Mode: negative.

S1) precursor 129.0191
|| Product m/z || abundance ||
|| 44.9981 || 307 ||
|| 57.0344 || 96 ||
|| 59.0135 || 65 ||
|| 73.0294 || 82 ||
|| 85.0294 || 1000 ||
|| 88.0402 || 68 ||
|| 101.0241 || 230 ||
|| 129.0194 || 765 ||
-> Peaks explained: 101.0241 C4H5O3-, 85.0294 C4H5O2-, 73.0294 C3H5O2-, 59.0135 C2H3O2-, 57.0344 C3H5O-, 44.9981 CHO2-. C5H5O4-; most likely C5H6O4 as [M-H]-. No structure assigned. Confidence 0.95. Eluted at 156 s. Collision energy 30.
Ranked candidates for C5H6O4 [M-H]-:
- Citraconic acid, CC(=CC(=O)O)C(=O)O (0.33)
- 2-methyl-3,4-dioxobutanoic acid, CC(C(=O)O)C(=O)C=O (0.07)
- O=C1CCC(C(=O)O)O1 (0.04)
- 2,5-dioxopentanoic acid, O=CCCC(=O)C(=O)O (0.04)
- not listed (0.52)

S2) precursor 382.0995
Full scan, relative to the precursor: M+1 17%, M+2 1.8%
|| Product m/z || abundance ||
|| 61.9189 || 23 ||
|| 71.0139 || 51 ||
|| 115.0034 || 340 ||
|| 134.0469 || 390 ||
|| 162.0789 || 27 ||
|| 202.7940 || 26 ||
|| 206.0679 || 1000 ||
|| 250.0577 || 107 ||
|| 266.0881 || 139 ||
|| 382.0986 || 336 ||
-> Neutral losses: C5H8O4 (an anhydropentose) to 250.0577. Marker ions: 134.0469 deprotonated adenine. [M-H]- of S-N6-succinyladenosine (C14H17N5O8); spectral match. O=C(O)CC(Nc1ncnc2c1ncn2C1OC(CO)C(O)C1O)C(=O)O. (Purine nucleosides). Eluted at 157 s. Collision energy 30.

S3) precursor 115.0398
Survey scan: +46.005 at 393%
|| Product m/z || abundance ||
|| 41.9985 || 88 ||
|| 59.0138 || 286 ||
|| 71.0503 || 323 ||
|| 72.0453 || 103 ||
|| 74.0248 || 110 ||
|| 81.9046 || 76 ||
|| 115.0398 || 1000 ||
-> Main product ions: 71.0503 C4H7O-, 59.0138 C2H3O2-. Ion formula C5H7O3-; adduct and structure open. Class: Fatty Acyls. Confidence 1.00. Eluted at 157 s. Collision energy 30.

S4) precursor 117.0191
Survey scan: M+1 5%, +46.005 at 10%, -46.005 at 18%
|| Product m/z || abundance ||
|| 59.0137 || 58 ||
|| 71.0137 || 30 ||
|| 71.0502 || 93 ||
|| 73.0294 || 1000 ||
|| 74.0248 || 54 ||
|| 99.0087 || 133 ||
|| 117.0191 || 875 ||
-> Fragments: 99.0087 C4H3O3-, 73.0294 C3H5O2-, 59.0137 C2H3O2-. Ion formula C4H5O4-; adduct and structure open. Confidence 1.00. Eluted at 157 s. Collision energy 30.

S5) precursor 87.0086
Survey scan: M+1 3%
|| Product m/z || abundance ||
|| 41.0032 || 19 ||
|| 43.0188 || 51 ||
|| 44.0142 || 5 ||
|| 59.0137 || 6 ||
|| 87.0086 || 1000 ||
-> Main product ions: 59.0137 C2H3O2-, 43.0188 C2H3O-, 41.0032 C2HO-. Ion formula C3H3O3-; adduct and structure open. Confidence 1.00. Eluted at 159 s. Collision energy 30.

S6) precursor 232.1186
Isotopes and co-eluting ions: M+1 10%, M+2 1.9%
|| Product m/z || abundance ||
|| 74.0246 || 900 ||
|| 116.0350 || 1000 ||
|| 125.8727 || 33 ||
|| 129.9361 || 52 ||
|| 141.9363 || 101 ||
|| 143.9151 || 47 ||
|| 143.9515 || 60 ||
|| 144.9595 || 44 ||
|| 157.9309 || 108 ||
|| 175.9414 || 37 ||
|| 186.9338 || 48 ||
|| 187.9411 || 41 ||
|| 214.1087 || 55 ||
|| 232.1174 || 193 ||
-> C10H18NO5-; most likely C10H19NO5 as [M-H]-. No structure assigned. Class: Carboxylic acids and derivatives. Confidence 1.00. Eluted at 159 s. Collision energy 30.
Ranked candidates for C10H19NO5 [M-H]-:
- O=C(O)CNC(=O)CC(O)CCCCCO (in silico) (0.05)
- CC(O)CCCC(O)CC(=O)NCC(=O)O (in silico) (0.04)
- CCCCC(O)C(O)CC(=O)NCC(=O)O (in silico) (0.03)
- not listed (0.88)

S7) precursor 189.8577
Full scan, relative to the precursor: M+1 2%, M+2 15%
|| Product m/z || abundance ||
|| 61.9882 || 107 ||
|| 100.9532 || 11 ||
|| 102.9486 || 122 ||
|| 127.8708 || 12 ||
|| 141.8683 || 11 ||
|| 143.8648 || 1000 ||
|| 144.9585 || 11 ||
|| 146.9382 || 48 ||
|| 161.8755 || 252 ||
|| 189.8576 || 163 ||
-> No confident match or formula. Eluted at 159 s. Collision energy 30.

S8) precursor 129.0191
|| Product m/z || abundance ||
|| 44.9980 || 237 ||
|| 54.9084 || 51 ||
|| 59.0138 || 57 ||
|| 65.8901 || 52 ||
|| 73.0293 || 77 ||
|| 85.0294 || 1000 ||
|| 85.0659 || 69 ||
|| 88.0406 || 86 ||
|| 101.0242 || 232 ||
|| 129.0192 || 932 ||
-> Fragments: 85.0294 C4H5O2-, 44.9980 CHO2-. Ion formula C5H5O4-; adduct and structure open. Possibly formed in the source. Confidence 1.00. Eluted at 160 s. Collision energy 30.

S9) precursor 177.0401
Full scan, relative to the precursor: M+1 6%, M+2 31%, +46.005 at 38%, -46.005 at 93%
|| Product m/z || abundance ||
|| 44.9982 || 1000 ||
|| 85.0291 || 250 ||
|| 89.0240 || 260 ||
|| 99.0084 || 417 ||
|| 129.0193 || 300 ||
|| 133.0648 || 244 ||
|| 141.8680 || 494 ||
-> Assigned ions: 129.0193 C5H5O4-, 99.0084 C4H3O3-, 89.0240 C3H5O3-, 44.9982 CHO2-. Ion formula C6H9O6-; adduct and structure open. Confidence 1.00. Eluted at 161 s. Collision energy 30.

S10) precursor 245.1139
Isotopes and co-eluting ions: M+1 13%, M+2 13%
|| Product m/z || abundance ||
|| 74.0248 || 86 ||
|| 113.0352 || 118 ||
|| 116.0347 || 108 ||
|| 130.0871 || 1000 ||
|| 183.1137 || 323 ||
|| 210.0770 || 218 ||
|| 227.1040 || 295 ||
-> Fragment formulas: 227.1040 C10H15N2O4-, 210.0770 C10H12NO4-, 183.1137 C9H15N2O2-, 130.0871 C6H12NO2-. C10H17N2O5-; most likely C10H18N2O5 as [M-H]-. No structure assigned. Class: Carboxylic acids and derivatives. Confidence 0.98. Eluted at 161 s. Collision energy 30.

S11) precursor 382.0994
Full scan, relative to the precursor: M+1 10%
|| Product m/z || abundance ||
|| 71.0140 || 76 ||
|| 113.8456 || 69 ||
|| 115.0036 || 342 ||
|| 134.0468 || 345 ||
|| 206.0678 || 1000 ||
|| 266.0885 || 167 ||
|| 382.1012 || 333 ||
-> Fragment formulas: 206.0678 C8H8N5O2-, 134.0468 C5H4N5-, 115.0036 C4H3O4-, 71.0140 C3H3O2-. [M-H]- of S-N6-succinyladenosine (C14H17N5O8); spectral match. O=C(O)CC(Nc1ncnc2c1ncn2C1OC(CO)C(O)C1O)C(=O)O. Compound class: Nucleosides, nucleotides, and analogues / Purine nucleosides. Eluted at 161 s. Collision energy 30.

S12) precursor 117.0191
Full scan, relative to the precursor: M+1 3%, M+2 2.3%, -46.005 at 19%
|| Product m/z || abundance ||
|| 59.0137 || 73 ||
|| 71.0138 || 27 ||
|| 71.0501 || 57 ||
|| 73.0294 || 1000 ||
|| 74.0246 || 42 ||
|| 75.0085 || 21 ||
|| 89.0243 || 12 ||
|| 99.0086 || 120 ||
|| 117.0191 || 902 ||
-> Fragment formulas: 99.0086 C4H3O3-, 73.0294 C3H5O2-, 59.0137 C2H3O2-. Ion formula C4H5O4-; adduct and structure open. Confidence 1.00. Eluted at 162 s. Collision energy 30.

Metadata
Sample origin: Mus musculus
Acquired on: Thermo Orbitrap Exploris 120
Study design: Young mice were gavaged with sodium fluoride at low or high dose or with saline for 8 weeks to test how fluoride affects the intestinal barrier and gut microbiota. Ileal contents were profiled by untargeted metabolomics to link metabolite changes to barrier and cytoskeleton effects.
Dose: 0 mg/kg
Treatment: saline control (gavage)
Extract: 80% methanol-water
Strain: C57BL/6J
Time: 8 weeks
Material: ileal contents
Title: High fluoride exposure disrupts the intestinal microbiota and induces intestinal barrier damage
